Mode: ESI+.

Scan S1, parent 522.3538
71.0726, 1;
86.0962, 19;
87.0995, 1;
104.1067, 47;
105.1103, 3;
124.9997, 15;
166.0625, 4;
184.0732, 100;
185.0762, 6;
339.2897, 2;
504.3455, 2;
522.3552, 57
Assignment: Level 3: LPC 18:1 | C26H52NO7P | [M+H]+. Double-bond position and branching are not determined. RT = 782 s.
Peak formulas, by exact mass: 86.0962 = C5H12N+ | 104.1067 = C5H14NO+ | 124.9997 = C2H6O4P+ | 184.0732 = C5H15NO4P+ | 522.3552 = C26H53NO7P+ precursor

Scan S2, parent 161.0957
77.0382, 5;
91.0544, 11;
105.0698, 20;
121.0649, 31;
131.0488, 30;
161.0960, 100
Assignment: Ion formula C11H13O+; adduct and structure open. Estimated probability 0.95. RT = 611 s.
Peak formulas, by exact mass: 77.0382 = C6H5+ | 91.0544 = C7H7+ | 105.0698 = C8H9+ | 121.0649 = C8H9O+ | 131.0488 = C9H7O+ | 161.0960 = C11H13O+ precursor
Chance of each structure for C11H14O2 [M+H-H2O]+: Methyl isoeugenol, CC=Cc1ccc(OC)c(OC)c1 17% | something else 83%

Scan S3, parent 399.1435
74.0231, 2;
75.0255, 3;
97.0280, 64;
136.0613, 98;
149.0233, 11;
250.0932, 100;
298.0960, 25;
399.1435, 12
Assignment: Ion formula C15H23N6O5S+; adduct and structure open. Likely class: 5'-deoxyribonucleosides. Estimated probability 1.00. RT = 928 s.
Peak formulas, by exact mass: 97.0280 = C5H5O2+ | 250.0932 = C10H12N5O3+ | 298.0960 = C11H16N5O3S+ | 399.1435 = C15H23N6O5S+ precursor

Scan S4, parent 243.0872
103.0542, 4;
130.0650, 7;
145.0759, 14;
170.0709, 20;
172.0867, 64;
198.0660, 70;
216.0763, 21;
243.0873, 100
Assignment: Level 2: lumichrome | C12H10N4O2 | [M+H]+ | Cc1cc2nc3[nH]c(=O)[nH]c(=O)c3nc2cc1C A positional isomer or stereoisomer could give the same spectrum. Belongs to Organoheterocyclic compounds / Pteridines and derivatives. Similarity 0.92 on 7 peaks. RT = 382 s.
Peak formulas, by exact mass: 103.0542 = C8H7+ | 130.0650 = C9H8N+ | 145.0759 = C9H9N2+ | 170.0709 = C10H8N3+ | 172.0867 = C10H10N3+ | 198.0660 = C11H8N3O+ | 216.0763 = C11H10N3O2+ | 243.0873 = C12H11N4O2+ precursor

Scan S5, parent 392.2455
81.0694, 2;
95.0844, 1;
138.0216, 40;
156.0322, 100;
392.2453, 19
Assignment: Ion C19H38NO5S+, likely [M+H]+ of C19H37NO5S; structure open. Estimated probability 0.95. RT = 665 s.
Peak formulas, by exact mass: 138.0216 = C3H8NO3S+ | 156.0322 = C3H10NO4S+ | 392.2453 = C19H38NO5S+ precursor

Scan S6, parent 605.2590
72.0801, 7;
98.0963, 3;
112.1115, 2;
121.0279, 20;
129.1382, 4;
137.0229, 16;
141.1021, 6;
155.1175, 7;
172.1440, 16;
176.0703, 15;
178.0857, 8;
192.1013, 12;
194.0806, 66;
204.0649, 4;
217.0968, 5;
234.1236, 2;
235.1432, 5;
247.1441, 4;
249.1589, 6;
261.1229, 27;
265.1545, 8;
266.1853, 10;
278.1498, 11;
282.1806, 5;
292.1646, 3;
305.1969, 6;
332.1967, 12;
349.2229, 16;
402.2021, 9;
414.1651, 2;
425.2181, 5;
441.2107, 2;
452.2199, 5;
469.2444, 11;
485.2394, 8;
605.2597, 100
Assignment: Ion C32H37N4O8+, likely [M+H]+ of C32H36N4O8; structure open. Likely class: Benzene and substituted derivatives. Estimated probability 0.95. RT = 721 s.
Peak formulas, by exact mass: 72.0801 = C4H10N+ | 98.0963 = C6H12N+ | 121.0279 = C7H5O2+ | 129.1382 = C7H17N2+ | 137.0229 = C7H5O3+ | 141.1021 = C7H13N2O+ | 155.1175 = C8H15N2O+ | 172.1440 = C8H18N3O+ | 176.0703 = C10H10NO2+ | 178.0857 = C10H12NO2+ | 192.1013 = C11H14NO2+ | 194.0806 = C10H12NO3+ | 204.0649 = C11H10NO3+ | 217.0968 = C12H13N2O2+ | 235.1432 = C13H19N2O2+ | 247.1441 = C14H19N2O2+ | 249.1589 = C14H21N2O2+ | 261.1229 = C14H17N2O3+ | 265.1545 = C14H21N2O3+ | 266.1853 = C14H24N3O2+ | 278.1498 = C14H20N3O3+ | 282.1806 = C14H24N3O3+ | 292.1646 = C15H22N3O3+ | 332.1967 = C18H26N3O3+ | 402.2021 = C21H28N3O5+ | 469.2444 = C25H33N4O5+ | 485.2394 = C25H33N4O6+ | 605.2597 = C32H37N4O8+ precursor
Chance of each structure for C32H36N4O8 [M+H]+: CC1OC(c2ccccc2O)=NC1C(=O)N(CCCCNC(=O)c1ccccc1O)CCCNC(=O)c1cccc(O)c1O (in silico) 20% | something else 80%

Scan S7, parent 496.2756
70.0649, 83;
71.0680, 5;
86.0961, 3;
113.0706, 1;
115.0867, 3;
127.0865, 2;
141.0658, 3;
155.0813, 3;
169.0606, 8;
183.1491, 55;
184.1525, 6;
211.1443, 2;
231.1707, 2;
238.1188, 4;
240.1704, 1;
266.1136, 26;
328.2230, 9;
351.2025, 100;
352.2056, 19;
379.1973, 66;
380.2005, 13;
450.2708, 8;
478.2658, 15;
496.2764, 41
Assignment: Ion C23H38N5O7+, likely [M+H]+ of C23H37N5O7; structure open. Likely class: Polypeptides. Estimated probability 0.91. RT = 348 s.
Peak formulas, by exact mass: 70.0649 = C4H8N+ | 169.0606 = C7H9N2O3+ | 183.1491 = C10H19N2O+ | 238.1188 = C11H16N3O3+ | 266.1136 = C12H16N3O4+ | 328.2230 = C16H30N3O4+ | 351.2025 = C17H27N4O4+ | 379.1973 = C18H27N4O5+ | 450.2708 = C22H36N5O5+ | 478.2658 = C23H36N5O6+ | 496.2764 = C23H38N5O7+ precursor
Chance of each structure for C23H37N5O7 [M+H]+: CCC(C)C(NC(=O)C1CCCN1C(=O)CNC(=O)C1CCC(=O)N1)C(=O)NC(C(=O)O)C(C)C (in silico) 8% | CC(C)CC(NC(=O)C1CCCN1C(=O)CNC(=O)C1CCC(=O)N1)C(=O)NC(C(=O)O)C(C)C (in silico) 6% | something else 86%

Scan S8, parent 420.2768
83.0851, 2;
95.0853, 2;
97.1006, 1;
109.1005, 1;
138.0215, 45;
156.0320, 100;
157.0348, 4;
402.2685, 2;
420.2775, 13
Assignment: Level 3: related to FA 18:1 amide of taurine, with +CH2O (+30.0106 Da). Formula C21H41NO5S, [M+H]+. The scaffold is a hypothesis. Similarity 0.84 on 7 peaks. RT = 736 s.
Peak formulas, by exact mass: 83.0851 = C6H11+ | 95.0853 = C7H11+ | 97.1006 = C7H13+ | 109.1005 = C8H13+ | 138.0215 = C3H8NO3S+ | 156.0320 = C3H10NO4S+ | 420.2775 = C21H42NO5S+ precursor

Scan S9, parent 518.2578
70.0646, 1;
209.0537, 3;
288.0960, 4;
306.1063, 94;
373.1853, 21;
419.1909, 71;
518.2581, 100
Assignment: Ion C23H37N5NaO7+, likely [M+Na]+ of C23H37N5O7; structure open. Likely class: Polypeptides. Estimated probability 0.98. RT = 337 s.
Chance of each structure for C23H37N5O7 [M+Na]+: CCC(C)C(NC(=O)C1CCCN1C(=O)CNC(=O)C1CCC(=O)N1)C(=O)NC(C(=O)O)C(C)C (in silico) 15% | CC(C)CC(NC(=O)C1CCCN1C(=O)CNC(=O)C1CCC(=O)N1)C(=O)NC(C(=O)O)C(C)C (in silico) 7% | something else 78%

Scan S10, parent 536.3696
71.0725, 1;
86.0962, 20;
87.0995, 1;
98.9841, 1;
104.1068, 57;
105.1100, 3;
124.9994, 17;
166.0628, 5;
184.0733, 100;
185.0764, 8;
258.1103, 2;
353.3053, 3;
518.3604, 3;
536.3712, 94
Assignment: Level 3: LPC 19:1 | C27H54NO7P | [M+H]+. RT = 819 s.
Peak formulas, by exact mass: 86.0962 = C5H12N+ | 104.1068 = C5H14NO+ | 124.9994 = C2H6O4P+ | 166.0628 = C5H13NO3P+ | 184.0733 = C5H15NO4P+ | 536.3712 = C27H55NO7P+ precursor

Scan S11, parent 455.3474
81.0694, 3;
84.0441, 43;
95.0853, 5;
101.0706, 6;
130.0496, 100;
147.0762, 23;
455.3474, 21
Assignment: Ion formula C25H47N2O5+; adduct and structure open. Likely class: Carboxylic acids and derivatives. Estimated probability 0.96. RT = 836 s.
Peak formulas, by exact mass: 84.0441 = C4H6NO+ | 95.0853 = C7H11+ | 101.0706 = C4H9N2O+ | 130.0496 = C5H8NO3+ | 147.0762 = C5H11N2O3+ | 455.3474 = C25H47N2O5+ precursor

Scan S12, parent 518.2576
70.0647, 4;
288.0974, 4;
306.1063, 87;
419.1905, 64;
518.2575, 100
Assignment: Ion C23H37N5NaO7+, likely [M+Na]+ of C23H37N5O7; structure open. Likely class: Polypeptides. Estimated probability 0.97. RT = 310 s.
Peak formulas, by exact mass: 70.0647 = C4H8N+ | 288.0974 = C14H14N3O4+ | 518.2575 = C23H37N5NaO7+ precursor
Chance of each structure for C23H37N5O7 [M+Na]+: CCC(C)C(NC(=O)C1CCCN1C(=O)CNC(=O)C1CCC(=O)N1)C(=O)NC(C(=O)O)C(C)C (in silico) 15% | CC(C)CC(NC(=O)C1CCCN1C(=O)CNC(=O)C1CCC(=O)N1)C(=O)NC(C(=O)O)C(C)C (in silico) 7% | something else 78%

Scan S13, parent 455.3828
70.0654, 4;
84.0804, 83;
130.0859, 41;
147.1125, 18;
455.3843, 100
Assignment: Ion formula C26H51N2O4+; adduct and structure open. Likely class: Carboxylic acids and derivatives. Estimated probability 0.98. RT = 776 s.
Peak formulas, by exact mass: 70.0654 = C4H8N+ | 84.0804 = C5H10N+ | 130.0859 = C6H12NO2+ | 147.1125 = C6H15N2O2+ | 455.3843 = C26H51N2O4+ precursor

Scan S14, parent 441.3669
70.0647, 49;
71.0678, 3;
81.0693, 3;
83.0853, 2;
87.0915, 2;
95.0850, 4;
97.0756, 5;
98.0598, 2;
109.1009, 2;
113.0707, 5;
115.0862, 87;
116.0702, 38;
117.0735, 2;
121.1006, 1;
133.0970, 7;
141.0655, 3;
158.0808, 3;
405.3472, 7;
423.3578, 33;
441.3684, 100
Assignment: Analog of FA 17:1 amide of ornithine; mass difference +58.0419, +C3H6O. Ion C25H49N2O4+, neutral C25H48N2O4. Treat the relationship as a lead only. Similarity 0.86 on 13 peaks. RT = 778 s.
Peak formulas, by exact mass: 70.0647 = C4H8N+ | 81.0693 = C6H9+ | 83.0853 = C6H11+ | 87.0915 = C4H11N2+ | 95.0850 = C7H11+ | 97.0756 = C5H9N2+ | 98.0598 = C5H8NO+ | 109.1009 = C8H13+ | 115.0862 = C5H11N2O+ | 116.0702 = C5H10NO2+ | 121.1006 = C9H13+ | 133.0970 = C5H13N2O2+ | 405.3472 = C25H45N2O2+ | 423.3578 = C25H47N2O3+ | 441.3684 = C25H49N2O4+ precursor

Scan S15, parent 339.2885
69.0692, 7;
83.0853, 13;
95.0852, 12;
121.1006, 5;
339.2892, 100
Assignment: Ion formula C21H39O3+; adduct and structure open. Estimated probability 0.99. RT = 743 s.
Peak formulas, by exact mass: 69.0692 = C5H9+ | 83.0853 = C6H11+ | 95.0852 = C7H11+ | 121.1006 = C9H13+ | 339.2892 = C21H39O3+ precursor
Chance of each structure for C21H38O3 [M+H]+: 1,3-dioxacyclotricos-13-en-2-one, O=C1OCCCCCCCCCC=CCCCCCCCCCO1 24% | 11-ethyl-oxacycloicosane-2,10-dione, CCC1CCCCCCCCCOC(=O)CCCCCCCC1=O 4% | something else 72%

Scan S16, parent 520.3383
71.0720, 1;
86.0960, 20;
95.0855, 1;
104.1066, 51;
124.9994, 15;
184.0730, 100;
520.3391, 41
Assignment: Level 3: LPC 18:2 | C26H50NO7P | [M+H]+. RT = 748 s.
Peak formulas, by exact mass: 86.0960 = C5H12N+ | 104.1066 = C5H14NO+ | 124.9994 = C2H6O4P+ | 184.0730 = C5H15NO4P+ | 520.3391 = C26H51NO7P+ precursor

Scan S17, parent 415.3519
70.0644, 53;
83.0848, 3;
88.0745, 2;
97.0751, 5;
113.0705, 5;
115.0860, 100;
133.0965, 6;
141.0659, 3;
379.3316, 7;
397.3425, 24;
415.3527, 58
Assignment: Ion C23H47N2O4+, likely [M+H]+ of C23H46N2O4; structure open. Likely class: Carboxylic acids and derivatives. Estimated probability 0.98. RT = 764 s.
Peak formulas, by exact mass: 70.0644 = C4H8N+ | 97.0751 = C5H9N2+ | 113.0705 = C5H9N2O+ | 115.0860 = C5H11N2O+ | 133.0965 = C5H13N2O2+ | 379.3316 = C23H43N2O2+ | 397.3425 = C23H45N2O3+ | 415.3527 = C23H47N2O4+ precursor
Chance of each structure for C23H46N2O4 [M+H]+: 3-hydroxyoctadecanoyl ornithine, CCCCCCCCCCCCCCCC(O)CC(=O)NC(CCCN)C(=O)O 19% | something else 81%

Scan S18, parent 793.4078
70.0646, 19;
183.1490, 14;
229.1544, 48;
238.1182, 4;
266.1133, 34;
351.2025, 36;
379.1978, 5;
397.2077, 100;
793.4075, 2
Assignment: Ion formula C36H57N8O12+; adduct and structure open. Likely class: Polypeptides. Estimated probability 0.93. RT = 290 s.
Peak formulas, by exact mass: 70.0646 = C4H8N+ | 183.1490 = C10H19N2O+ | 229.1544 = C11H21N2O3+ | 238.1182 = C11H16N3O3+ | 793.4075 = C36H57N8O12+ precursor

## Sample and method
Source: Ruegeria
Instrument: impact II
Strain: Ofav3-42
Extract: Lyophilized
Medium: agar
Project: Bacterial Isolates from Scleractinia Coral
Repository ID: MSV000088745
